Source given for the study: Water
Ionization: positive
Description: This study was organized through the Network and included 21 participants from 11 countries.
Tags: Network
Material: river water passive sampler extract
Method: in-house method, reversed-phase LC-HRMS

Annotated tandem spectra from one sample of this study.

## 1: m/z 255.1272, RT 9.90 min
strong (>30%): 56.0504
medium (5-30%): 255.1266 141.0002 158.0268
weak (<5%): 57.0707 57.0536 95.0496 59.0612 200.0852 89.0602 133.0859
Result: Unknown.

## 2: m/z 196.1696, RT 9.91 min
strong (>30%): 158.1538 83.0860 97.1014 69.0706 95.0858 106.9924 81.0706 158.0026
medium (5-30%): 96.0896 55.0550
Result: The ion is C12H22NO+. Confidence 1.00.
Peak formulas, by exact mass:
- 55.0550 = C4H7+
- 69.0706 = C5H9+
- 81.0706 = C6H9+
- 83.0860 = C6H11+
- 95.0858 = C7H11+
- 97.1014 = C7H13+ loss of C5H9NO
- 158.1538 = C9H20NO+ loss of C3H2

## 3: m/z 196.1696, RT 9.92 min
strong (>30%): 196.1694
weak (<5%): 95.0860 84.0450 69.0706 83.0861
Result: C12H22NO+; most likely C12H21NO as [M+H]+. No structure assigned. Confidence 0.91.
Peak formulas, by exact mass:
- 69.0706 = C5H9+
- 83.0861 = C6H11+
- 84.0450 = C4H6NO+
- 95.0860 = C7H11+
- 196.1694 = precursor

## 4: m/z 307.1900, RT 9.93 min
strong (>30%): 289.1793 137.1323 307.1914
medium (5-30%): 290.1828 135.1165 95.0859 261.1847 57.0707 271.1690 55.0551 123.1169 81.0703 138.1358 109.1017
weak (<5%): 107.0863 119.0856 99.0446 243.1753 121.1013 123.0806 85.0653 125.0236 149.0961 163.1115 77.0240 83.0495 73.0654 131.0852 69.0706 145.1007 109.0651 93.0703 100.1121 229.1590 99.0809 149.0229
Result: C18H27O4+; most likely C18H26O4 as [M+H]+. No structure assigned. Confidence 0.84.
Peak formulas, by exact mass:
- 55.0551 = C4H7+
- 57.0707 = C4H9+
- 81.0703 = C6H9+
- 95.0859 = C7H11+
- 107.0863 = C8H11+
- 109.1017 = C8H13+
- 123.1169 = C9H15+
- 135.1165 = C10H15+
- 137.1323 = C10H17+
- 261.1847 = C17H25O2+ loss of CH2O2
- 271.1690 = C18H23O2+ loss of 2 H2O
- 289.1793 = C18H25O3+ loss of H2O
- 307.1914 = precursor

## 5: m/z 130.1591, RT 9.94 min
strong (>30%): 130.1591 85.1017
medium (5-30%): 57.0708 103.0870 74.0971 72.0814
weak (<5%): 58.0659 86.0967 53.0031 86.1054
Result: The ion is C8H20N+. Class: Organonitrogen compounds. Confidence 0.97.
Peak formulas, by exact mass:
- 57.0708 = C4H9+ loss of C4H11N
- 58.0659 = C3H8N+ loss of C5H12
- 72.0814 = C4H10N+ loss of C4H10
- 74.0971 = C4H12N+ loss of C4H8
- 85.1017 = C6H13+ loss of C2H7N
- 130.1591 = precursor

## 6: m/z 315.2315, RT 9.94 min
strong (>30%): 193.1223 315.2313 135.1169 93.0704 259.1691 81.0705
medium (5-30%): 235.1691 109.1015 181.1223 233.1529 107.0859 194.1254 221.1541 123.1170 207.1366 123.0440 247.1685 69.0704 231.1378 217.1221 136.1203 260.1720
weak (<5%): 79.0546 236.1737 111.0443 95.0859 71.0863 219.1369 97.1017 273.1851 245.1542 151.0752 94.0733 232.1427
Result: C21H31O2+; most likely C21H30O2 as [M+H]+. No structure assigned. Confidence 0.95.
Peak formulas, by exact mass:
- 69.0704 = C5H9+
- 81.0705 = C6H9+
- 93.0704 = C7H9+
- 107.0859 = C8H11+
- 109.1015 = C8H13+
- 123.0440 = C7H7O2+
- 123.1170 = C9H15+
- 135.1169 = C10H15+
- 181.1223 = C11H17O2+
- 193.1223 = C12H17O2+
- 217.1221 = C14H17O2+ loss of C7H14
- 221.1541 = C14H21O2+ loss of C7H10
- 231.1378 = C15H19O2+ loss of C6H12
- 233.1529 = C15H21O2+ loss of C6H10
- 235.1691 = C15H23O2+ loss of C6H8
- 247.1685 = C16H23O2+ loss of C5H8
- 259.1691 = C17H23O2+ loss of C4H8
- 315.2313 = precursor
Ranked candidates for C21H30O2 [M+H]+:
- delta9-Tetrahydrocannabinol, CCCCCc1cc(O)c2c(c1)OC(C)(C)C1CCC(C)=CC21 21%
- Cannabidiol, C=C(C)C1CCC(C)=CC1c1c(O)cc(CCCCC)cc1O 19%
- Isotetrahydrocannabinol, C=C(C)C1CCC2(C)CC1c1c(O)cc(CCCCC)cc1O2 4%
- C=C(C)C1CCC=C(C)C1c1c(O)cc(CCCCC)cc1O 4%
- CC=CC1CCC(C)=CC1c1c(O)cc(CCCCC)cc1O 4%
- other 48%

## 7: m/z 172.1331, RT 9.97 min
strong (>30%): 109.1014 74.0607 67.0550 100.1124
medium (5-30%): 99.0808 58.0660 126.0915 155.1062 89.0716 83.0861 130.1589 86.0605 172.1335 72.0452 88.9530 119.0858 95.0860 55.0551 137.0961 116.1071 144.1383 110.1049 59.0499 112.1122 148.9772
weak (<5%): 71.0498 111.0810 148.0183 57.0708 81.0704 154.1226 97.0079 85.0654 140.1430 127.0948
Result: The ion is C9H18NO2+. Confidence 1.00.
Peak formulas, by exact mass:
- 55.0551 = C4H7+
- 59.0499 = C3H7O+
- 67.0550 = C5H7+
- 71.0498 = C4H7O+
- 83.0861 = C6H11+ loss of C3H7NO2
- 95.0860 = C7H11+ loss of C2H7NO2
- 99.0808 = C6H11O+ loss of C3H7NO
- 109.1014 = C8H13+ loss of CH5NO2
- 119.0858 = C9H11+ loss of 2 H2O + NH3
- 137.0961 = C9H13O+ loss of H2O + NH3
- 155.1062 = C9H15O2+ loss of NH3
- 172.1335 = precursor

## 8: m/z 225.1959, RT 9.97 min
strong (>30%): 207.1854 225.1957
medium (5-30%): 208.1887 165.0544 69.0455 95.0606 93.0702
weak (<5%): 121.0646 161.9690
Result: C13H25N2O+; most likely C13H24N2O as [M+H]+. No structure assigned. Confidence 0.96.
Peak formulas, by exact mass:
- 69.0455 = C3H5N2+
- 93.0702 = C7H9+
- 95.0606 = C5H7N2+
- 207.1854 = C13H23N2+ loss of H2O
- 225.1957 = precursor
Ranked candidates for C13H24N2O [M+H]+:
- 1-(1H-imidazol-2-yl)decan-1-ol, CCCCCCCCCC(O)c1ncc[nH]1 36%
- 1-(1H-imidazol-2-yl)decan-2-ol, CCCCCCCCC(O)Cc1ncc[nH]1 12%
- CCCCCCCCCC(O)c1cnc[nH]1 (in silico) 4%
- other 48%

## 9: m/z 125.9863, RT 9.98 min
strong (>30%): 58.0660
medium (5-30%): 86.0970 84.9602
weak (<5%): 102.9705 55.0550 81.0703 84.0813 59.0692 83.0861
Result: Unassigned.

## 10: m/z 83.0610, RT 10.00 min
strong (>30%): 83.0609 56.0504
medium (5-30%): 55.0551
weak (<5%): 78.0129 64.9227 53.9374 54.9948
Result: No annotation.

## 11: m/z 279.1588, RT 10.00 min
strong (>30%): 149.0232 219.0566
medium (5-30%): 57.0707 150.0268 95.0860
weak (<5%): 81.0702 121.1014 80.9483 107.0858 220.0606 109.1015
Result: C16H23O4+; most likely C16H22O4 as [M+H]+. No structure assigned. Class: Benzene and substituted derivatives. Confidence 1.00.
Peak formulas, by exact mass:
- 57.0707 = C4H9+
- 81.0702 = C6H9+
- 95.0860 = C7H11+
- 121.1014 = C9H13+
- 149.0232 = C8H5O3+

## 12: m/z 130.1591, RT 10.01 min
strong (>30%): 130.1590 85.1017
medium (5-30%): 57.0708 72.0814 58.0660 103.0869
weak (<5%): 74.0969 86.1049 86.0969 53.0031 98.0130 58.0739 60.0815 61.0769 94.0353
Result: The ion is C8H20N+. Confidence 0.97.
Peak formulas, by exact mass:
- 57.0708 = C4H9+ loss of C4H11N
- 58.0660 = C3H8N+ loss of C5H12
- 72.0814 = C4H10N+ loss of C4H10
- 74.0969 = C4H12N+ loss of C4H8
- 85.1017 = C6H13+ loss of C2H7N
- 86.0969 = C5H12N+ loss of C3H8
- 130.1590 = precursor

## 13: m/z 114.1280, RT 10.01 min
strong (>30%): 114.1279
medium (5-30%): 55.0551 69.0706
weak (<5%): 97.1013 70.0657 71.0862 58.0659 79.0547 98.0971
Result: C7H16N+; most likely C7H15N as [M+H]+. No structure assigned. Confidence 0.99.
Peak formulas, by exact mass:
- 55.0551 = C4H7+ loss of C3H9N
- 58.0659 = C3H8N+ loss of C4H8
- 69.0706 = C5H9+ loss of C2H7N
- 70.0657 = C4H8N+ loss of C3H8
- 71.0862 = C5H11+ loss of C2H5N
- 97.1013 = C7H13+ loss of NH3
- 98.0971 = C6H12N+ loss of CH4
- 114.1279 = precursor
Ranked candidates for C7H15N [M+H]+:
- Azocane, C1CCCNCCC1 10%
- 2,6-Dimethylpiperidine, CC1CCCC(C)N1 4%
- hept-6-en-1-amine, C=CCCCCCN 3%
- N-ethenyl-3-methylbutan-1-amine, C=CNCCC(C)C 3%
- other 80%

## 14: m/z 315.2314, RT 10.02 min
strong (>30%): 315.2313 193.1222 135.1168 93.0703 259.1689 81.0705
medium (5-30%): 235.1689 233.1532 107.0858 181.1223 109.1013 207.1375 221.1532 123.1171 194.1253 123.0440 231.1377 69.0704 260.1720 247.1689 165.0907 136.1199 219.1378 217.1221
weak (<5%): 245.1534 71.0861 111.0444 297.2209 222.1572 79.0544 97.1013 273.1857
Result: C21H31O2+; most likely C21H30O2 as [M+H]+. No structure assigned. Confidence 0.95.
Peak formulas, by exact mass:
- 69.0704 = C5H9+
- 81.0705 = C6H9+
- 93.0703 = C7H9+
- 107.0858 = C8H11+
- 109.1013 = C8H13+
- 123.0440 = C7H7O2+
- 123.1171 = C9H15+
- 135.1168 = C10H15+
- 165.0907 = C10H13O2+
- 181.1223 = C11H17O2+
- 193.1222 = C12H17O2+
- 207.1375 = C13H19O2+
- 217.1221 = C14H17O2+ loss of C7H14
- 219.1378 = C14H19O2+ loss of C7H12
- 221.1532 = C14H21O2+ loss of C7H10
- 231.1377 = C15H19O2+ loss of C6H12
- 233.1532 = C15H21O2+ loss of C6H10
- 235.1689 = C15H23O2+ loss of C6H8
- 247.1689 = C16H23O2+ loss of C5H8
- 259.1689 = C17H23O2+ loss of C4H8
- 315.2313 = precursor
Ranked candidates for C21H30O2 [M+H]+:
- delta9-Tetrahydrocannabinol, CCCCCc1cc(O)c2c(c1)OC(C)(C)C1CCC(C)=CC21 21%
- Cannabidiol, C=C(C)C1CCC(C)=CC1c1c(O)cc(CCCCC)cc1O 19%
- Isotetrahydrocannabinol, C=C(C)C1CCC2(C)CC1c1c(O)cc(CCCCC)cc1O2 4%
- C=C(C)C1CCC=C(C)C1c1c(O)cc(CCCCC)cc1O 4%
- CC=CC1CCC(C)=CC1c1c(O)cc(CCCCC)cc1O 4%
- other 48%

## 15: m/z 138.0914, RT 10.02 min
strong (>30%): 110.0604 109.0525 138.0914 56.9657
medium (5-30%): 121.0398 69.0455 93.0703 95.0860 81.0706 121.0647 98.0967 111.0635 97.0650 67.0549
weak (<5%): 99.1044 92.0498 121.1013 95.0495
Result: C8H12NO+; most likely C8H11NO as [M+H]+. No structure assigned. Confidence 0.95.
Peak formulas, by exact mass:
- 67.0549 = C5H7+ loss of C3H5NO
- 81.0706 = C6H9+ loss of C2H3NO
- 93.0703 = C7H9+ loss of CH3NO
- 95.0860 = C7H11+ loss of HNCO
- 97.0650 = C6H9O+ loss of C2H3N
- 109.0525 = C6H7NO+•
- 110.0604 = C6H8NO+ loss of C2H4
- 121.0647 = C8H9O+ loss of NH3
- 138.0914 = precursor
Ranked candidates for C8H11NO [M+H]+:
- 4-(ethylamino)phenol, CCNc1ccc(O)cc1 15%
- other 85%

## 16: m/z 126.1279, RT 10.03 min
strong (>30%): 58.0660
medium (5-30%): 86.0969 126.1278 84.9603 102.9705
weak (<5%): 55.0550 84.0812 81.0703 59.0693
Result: The ion is C8H16N+. Possibly formed in the source. Confidence 0.98.
Peak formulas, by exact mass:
- 58.0660 = C3H8N+ loss of C5H8
- 86.0969 = C5H12N+ loss of C3H4
- 126.1278 = precursor

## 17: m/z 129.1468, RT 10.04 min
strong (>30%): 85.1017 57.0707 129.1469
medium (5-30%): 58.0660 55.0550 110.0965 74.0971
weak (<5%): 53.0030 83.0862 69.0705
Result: Unknown.

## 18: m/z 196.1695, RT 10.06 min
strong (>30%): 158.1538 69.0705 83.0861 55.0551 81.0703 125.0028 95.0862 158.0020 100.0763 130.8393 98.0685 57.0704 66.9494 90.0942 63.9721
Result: The ion is C12H22NO+. Confidence 1.00.
Peak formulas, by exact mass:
- 55.0551 = C4H7+
- 57.0704 = C4H9+
- 69.0705 = C5H9+
- 81.0703 = C6H9+
- 83.0861 = C6H11+
- 95.0862 = C7H11+
- 100.0763 = C5H10NO+ loss of C7H12
- 158.1538 = C9H20NO+ loss of C3H2
